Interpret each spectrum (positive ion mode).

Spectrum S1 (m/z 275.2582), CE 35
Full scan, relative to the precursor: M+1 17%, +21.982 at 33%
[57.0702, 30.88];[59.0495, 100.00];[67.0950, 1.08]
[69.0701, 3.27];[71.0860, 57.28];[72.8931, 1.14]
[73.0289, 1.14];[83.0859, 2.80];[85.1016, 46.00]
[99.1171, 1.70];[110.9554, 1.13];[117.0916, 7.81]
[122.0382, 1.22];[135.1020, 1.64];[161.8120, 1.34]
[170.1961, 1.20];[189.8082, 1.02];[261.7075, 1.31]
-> C16H35O3+; most likely C16H34O3 as [M+H]+. No structure assigned. tR 403 s.
Chance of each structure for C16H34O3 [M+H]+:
  1-(1-decoxypropan-2-yloxy)propan-2-ol, CCCCCCCCCCOCC(C)OCC(C)O, p=0.11
  CC(C)CCCC(C)CCOCC(C)OCC(C)O (in silico), p=0.08
  something else, p=0.81
Assigned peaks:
  117.0916: C6H13O2+
  85.1016: C6H13+
  71.0860: C5H11+
  59.0495: C3H7O+
  57.0702: C4H9+

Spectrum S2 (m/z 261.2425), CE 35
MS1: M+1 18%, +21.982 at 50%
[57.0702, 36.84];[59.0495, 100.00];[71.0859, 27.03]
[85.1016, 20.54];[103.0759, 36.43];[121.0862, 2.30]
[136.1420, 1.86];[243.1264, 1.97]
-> C15H33O3+; most likely C15H32O3 as [M+H]+. No structure assigned. Class: Organooxygen compounds. tR 407 s.
Chance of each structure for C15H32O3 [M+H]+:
  1-[2-(2-methoxyethoxy)ethoxy]decane, CCCCCCCCCCOCCOCCOC, p=0.45
  something else, p=0.55
Assigned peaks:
  103.0759: C5H11O2+
  85.1016: C6H13+
  71.0859: C5H11+
  59.0495: C3H7O+
  57.0702: C4H9+

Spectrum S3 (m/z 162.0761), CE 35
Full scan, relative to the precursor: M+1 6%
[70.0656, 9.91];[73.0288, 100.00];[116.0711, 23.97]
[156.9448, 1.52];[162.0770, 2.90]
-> Ion formula C6H12NO4+; adduct and structure open. tR 397 s.
Assigned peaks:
  162.0770: C6H12NO4+ (precursor)
  116.0711: C5H10NO2+
  73.0288: C3H5O2+
  70.0656: C4H8N+

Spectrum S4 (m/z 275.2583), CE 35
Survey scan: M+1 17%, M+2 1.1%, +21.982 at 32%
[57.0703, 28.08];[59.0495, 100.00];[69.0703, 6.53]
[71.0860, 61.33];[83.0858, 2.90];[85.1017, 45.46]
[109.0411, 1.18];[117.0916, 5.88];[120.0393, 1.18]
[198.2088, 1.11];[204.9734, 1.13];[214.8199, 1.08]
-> C16H35O3+; most likely C16H34O3 as [M+H]+. No structure assigned. tR 398 s.
Chance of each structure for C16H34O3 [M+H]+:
  1-(1-decoxypropan-2-yloxy)propan-2-ol, CCCCCCCCCCOCC(C)OCC(C)O, p=0.11
  CC(C)CCCC(C)CCOCC(C)OCC(C)O (in silico), p=0.08
  something else, p=0.81
Assigned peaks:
  117.0916: C6H13O2+
  85.1017: C6H13+
  71.0860: C5H11+
  69.0703: C5H9+
  59.0495: C3H7O+
  57.0703: C4H9+

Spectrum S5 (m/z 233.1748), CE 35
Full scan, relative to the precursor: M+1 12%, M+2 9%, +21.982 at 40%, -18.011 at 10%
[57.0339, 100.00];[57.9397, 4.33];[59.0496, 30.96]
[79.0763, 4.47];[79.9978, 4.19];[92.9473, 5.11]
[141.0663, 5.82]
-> Ion formula C12H25O4+; adduct and structure open. tR 401 s.
Chance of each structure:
  C=CCOCC(C)OCC(C)OCC(C)O as [M+H]+, p=0.05
  Tetrapropylene glycol, CC(O)COC(C)COC(C)COC(C)CO as [M+H-H2O]+, p=0.05
  something else, p=0.90
Assigned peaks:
  59.0496: C3H7O+
  57.0339: C3H5O+

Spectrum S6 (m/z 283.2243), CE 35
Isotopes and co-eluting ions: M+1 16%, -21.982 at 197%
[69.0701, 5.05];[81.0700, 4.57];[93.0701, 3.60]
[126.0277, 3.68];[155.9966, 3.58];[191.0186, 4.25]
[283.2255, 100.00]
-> C15H32NaO3+; most likely C15H32O3 as [M+Na]+. No structure assigned. Class: Organooxygen compounds. Another ion of the same compound would help confirm this. tR 406 s.
Assigned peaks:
  283.2255: C15H32NaO3+ (precursor)
  93.0701: C7H9+
  81.0700: C6H9+
  69.0701: C5H9+

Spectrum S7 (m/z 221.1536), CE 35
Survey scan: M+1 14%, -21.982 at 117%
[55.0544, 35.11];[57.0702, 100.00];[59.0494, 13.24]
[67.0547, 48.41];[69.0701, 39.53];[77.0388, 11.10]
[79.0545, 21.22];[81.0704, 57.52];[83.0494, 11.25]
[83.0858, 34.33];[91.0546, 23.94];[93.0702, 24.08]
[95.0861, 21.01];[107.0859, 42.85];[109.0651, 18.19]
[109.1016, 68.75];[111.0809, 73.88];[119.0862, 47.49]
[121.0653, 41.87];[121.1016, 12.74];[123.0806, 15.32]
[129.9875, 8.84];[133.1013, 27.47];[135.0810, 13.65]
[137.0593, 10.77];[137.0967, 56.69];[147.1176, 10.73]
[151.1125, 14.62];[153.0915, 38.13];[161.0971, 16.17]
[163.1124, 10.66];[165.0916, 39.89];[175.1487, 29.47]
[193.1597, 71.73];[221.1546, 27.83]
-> Ion formula C14H21O2+; adduct and structure open. tR 406 s.
Assigned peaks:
  221.1546: C14H21O2+ (precursor)
  193.1597: C13H21O+
  175.1487: C13H19+
  165.0916: C10H13O2+
  163.1124: C11H15O+
  161.0971: C11H13O+
  153.0915: C9H13O2+
  151.1125: C10H15O+
  147.1176: C11H15+
  137.0967: C9H13O+
  135.0810: C9H11O+
  133.1013: C10H13+
  123.0806: C8H11O+
  121.1016: C9H13+
  121.0653: C8H9O+
  119.0862: C9H11+
  111.0809: C7H11O+
  109.1016: C8H13+
  109.0651: C7H9O+
  107.0859: C8H11+
  95.0861: C7H11+
  93.0702: C7H9+
  91.0546: C7H7+
  83.0858: C6H11+
  83.0494: C5H7O+
  81.0704: C6H9+
  79.0545: C6H7+
  77.0388: C6H5+
  69.0701: C5H9+
  67.0547: C5H7+
  59.0494: C3H7O+
  57.0702: C4H9+
  55.0544: C4H7+

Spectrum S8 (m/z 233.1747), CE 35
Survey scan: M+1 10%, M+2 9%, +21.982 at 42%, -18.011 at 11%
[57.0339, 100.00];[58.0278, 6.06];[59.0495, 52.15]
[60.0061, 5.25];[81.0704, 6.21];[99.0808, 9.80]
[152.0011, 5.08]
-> Ion formula C12H25O4+; adduct and structure open. tR 406 s.
Chance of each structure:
  C=CCOCC(C)OCC(C)OCC(C)O as [M+H]+, p=0.05
  Tetrapropylene glycol, CC(O)COC(C)COC(C)COC(C)CO as [M+H-H2O]+, p=0.05
  something else, p=0.90
Assigned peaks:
  99.0808: C6H11O+
  81.0704: C6H9+
  59.0495: C3H7O+
  57.0339: C3H5O+

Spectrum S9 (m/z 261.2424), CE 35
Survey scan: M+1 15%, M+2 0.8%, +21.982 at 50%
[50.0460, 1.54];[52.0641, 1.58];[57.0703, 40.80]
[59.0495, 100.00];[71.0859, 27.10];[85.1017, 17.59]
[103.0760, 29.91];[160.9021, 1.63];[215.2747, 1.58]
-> C15H33O3+; most likely C15H32O3 as [M+H]+. No structure assigned. Class: Organooxygen compounds. tR 397 s.
Chance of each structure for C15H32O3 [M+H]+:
  1-[2-(2-methoxyethoxy)ethoxy]decane, CCCCCCCCCCOCCOCCOC, p=0.45
  something else, p=0.55
Assigned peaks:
  103.0760: C5H11O2+
  85.1017: C6H13+
  71.0859: C5H11+
  59.0495: C3H7O+
  57.0703: C4H9+

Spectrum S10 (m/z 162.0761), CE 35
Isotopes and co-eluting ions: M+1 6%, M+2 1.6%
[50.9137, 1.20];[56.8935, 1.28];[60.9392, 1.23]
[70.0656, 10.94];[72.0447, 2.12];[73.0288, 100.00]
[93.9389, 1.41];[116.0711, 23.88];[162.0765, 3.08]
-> Ion formula C6H12NO4+; adduct and structure open. tR 402 s.
Assigned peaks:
  162.0765: C6H12NO4+ (precursor)
  116.0711: C5H10NO2+
  73.0288: C3H5O2+
  70.0656: C4H8N+

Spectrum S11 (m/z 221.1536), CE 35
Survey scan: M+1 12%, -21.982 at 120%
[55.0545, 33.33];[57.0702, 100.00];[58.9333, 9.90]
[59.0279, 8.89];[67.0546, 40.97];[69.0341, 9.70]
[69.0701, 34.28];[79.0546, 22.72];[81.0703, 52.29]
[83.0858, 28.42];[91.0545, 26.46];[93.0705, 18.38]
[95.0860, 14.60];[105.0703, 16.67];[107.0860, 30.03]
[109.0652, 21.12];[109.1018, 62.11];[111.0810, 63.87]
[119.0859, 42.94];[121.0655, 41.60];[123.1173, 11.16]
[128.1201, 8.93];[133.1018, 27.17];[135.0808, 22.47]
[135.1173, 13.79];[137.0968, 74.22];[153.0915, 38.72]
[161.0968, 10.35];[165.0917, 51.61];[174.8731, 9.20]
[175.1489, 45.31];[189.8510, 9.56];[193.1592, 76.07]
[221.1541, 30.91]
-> Ion formula C14H21O2+; adduct and structure open. tR 400 s.
Assigned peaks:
  221.1541: C14H21O2+ (precursor)
  193.1592: C13H21O+
  175.1489: C13H19+
  165.0917: C10H13O2+
  161.0968: C11H13O+
  153.0915: C9H13O2+
  137.0968: C9H13O+
  135.1173: C10H15+
  135.0808: C9H11O+
  133.1018: C10H13+
  123.1173: C9H15+
  121.0655: C8H9O+
  119.0859: C9H11+
  111.0810: C7H11O+
  109.1018: C8H13+
  109.0652: C7H9O+
  107.0860: C8H11+
  105.0703: C8H9+
  95.0860: C7H11+
  93.0705: C7H9+
  91.0545: C7H7+
  83.0858: C6H11+
  81.0703: C6H9+
  79.0546: C6H7+
  69.0701: C5H9+
  69.0341: C4H5O+
  67.0546: C5H7+
  57.0702: C4H9+
  55.0545: C4H7+

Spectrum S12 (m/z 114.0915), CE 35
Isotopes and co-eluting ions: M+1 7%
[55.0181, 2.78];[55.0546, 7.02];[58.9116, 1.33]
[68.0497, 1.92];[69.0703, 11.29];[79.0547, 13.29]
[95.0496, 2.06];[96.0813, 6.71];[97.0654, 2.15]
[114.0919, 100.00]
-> Ion formula C6H12NO+; adduct and structure open. tR 398 s.
Assigned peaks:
  114.0919: C6H12NO+ (precursor)
  97.0654: C6H9O+
  96.0813: C6H10N+
  79.0547: C6H7+
  69.0703: C5H9+
  68.0497: C4H6N+
  55.0546: C4H7+
  55.0181: C3H3O+

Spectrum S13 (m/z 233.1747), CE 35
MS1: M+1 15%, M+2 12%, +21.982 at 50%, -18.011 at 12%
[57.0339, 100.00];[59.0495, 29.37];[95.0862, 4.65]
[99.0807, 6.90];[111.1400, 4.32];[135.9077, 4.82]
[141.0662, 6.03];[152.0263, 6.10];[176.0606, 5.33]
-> Ion formula C12H25O4+; adduct and structure open. tR 395 s.
Chance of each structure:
  C=CCOCC(C)OCC(C)OCC(C)O as [M+H]+, p=0.05
  Tetrapropylene glycol, CC(O)COC(C)COC(C)COC(C)CO as [M+H-H2O]+, p=0.05
  something else, p=0.90
Assigned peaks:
  99.0807: C6H11O+
  95.0862: C7H11+
  59.0495: C3H7O+
  57.0339: C3H5O+

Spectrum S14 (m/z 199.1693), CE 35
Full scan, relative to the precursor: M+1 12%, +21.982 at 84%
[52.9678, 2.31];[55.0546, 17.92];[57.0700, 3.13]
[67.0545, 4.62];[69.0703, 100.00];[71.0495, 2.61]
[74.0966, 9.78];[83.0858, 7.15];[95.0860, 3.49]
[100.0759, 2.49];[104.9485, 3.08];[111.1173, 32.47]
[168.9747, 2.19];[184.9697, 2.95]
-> Ion formula C12H23O2+; adduct and structure open. tR 404 s.
Assigned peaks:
  111.1173: C8H15+
  83.0858: C6H11+
  69.0703: C5H9+
  67.0545: C5H7+
  55.0546: C4H7+

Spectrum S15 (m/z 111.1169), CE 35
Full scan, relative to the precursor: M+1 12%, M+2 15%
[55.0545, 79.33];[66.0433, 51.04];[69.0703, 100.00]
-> Ion formula C8H15+; adduct and structure open. tR 398 s.
Assigned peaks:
  69.0703: C5H9+
  55.0545: C4H7+

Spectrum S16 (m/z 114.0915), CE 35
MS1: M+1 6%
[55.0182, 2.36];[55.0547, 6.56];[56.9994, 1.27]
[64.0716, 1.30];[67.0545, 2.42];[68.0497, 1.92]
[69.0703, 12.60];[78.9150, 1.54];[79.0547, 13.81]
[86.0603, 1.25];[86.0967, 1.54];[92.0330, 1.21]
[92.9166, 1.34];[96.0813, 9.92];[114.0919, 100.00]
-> Ion formula C6H12NO+; adduct and structure open. tR 404 s.
Assigned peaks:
  114.0919: C6H12NO+ (precursor)
  96.0813: C6H10N+
  86.0967: C5H12N+
  86.0603: C4H8NO+
  79.0547: C6H7+
  69.0703: C5H9+
  68.0497: C4H6N+
  67.0545: C5H7+
  55.0547: C4H7+
  55.0182: C3H3O+

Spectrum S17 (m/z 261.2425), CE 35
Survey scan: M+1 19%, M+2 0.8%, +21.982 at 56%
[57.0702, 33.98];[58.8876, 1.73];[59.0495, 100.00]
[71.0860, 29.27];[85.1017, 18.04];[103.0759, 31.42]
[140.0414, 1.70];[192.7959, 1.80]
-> C15H33O3+; most likely C15H32O3 as [M+H]+. No structure assigned. Class: Organooxygen compounds. tR 402 s.
Chance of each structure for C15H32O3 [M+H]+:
  1-[2-(2-methoxyethoxy)ethoxy]decane, CCCCCCCCCCOCCOCCOC, p=0.45
  something else, p=0.55
Assigned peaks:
  103.0759: C5H11O2+
  85.1017: C6H13+
  71.0860: C5H11+
  59.0495: C3H7O+
  57.0702: C4H9+

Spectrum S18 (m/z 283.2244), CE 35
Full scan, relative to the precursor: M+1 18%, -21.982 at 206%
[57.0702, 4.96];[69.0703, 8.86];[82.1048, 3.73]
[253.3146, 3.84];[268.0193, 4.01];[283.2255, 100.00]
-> C15H32NaO3+; most likely C15H32O3 as [M+Na]+. No structure assigned. Class: Organooxygen compounds. Another ion of the same compound would help confirm this. tR 401 s.
Assigned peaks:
  283.2255: C15H32NaO3+ (precursor)
  69.0703: C5H9+
  57.0702: C4H9+

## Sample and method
Source: Vibrio cholerae
MS platform: Thermo Fusion Orbitrap
Sample: strain: N16961 background; material: bacterial cells; method: rp pos; sample source: Bacterial origin; factor: mutanat
Project: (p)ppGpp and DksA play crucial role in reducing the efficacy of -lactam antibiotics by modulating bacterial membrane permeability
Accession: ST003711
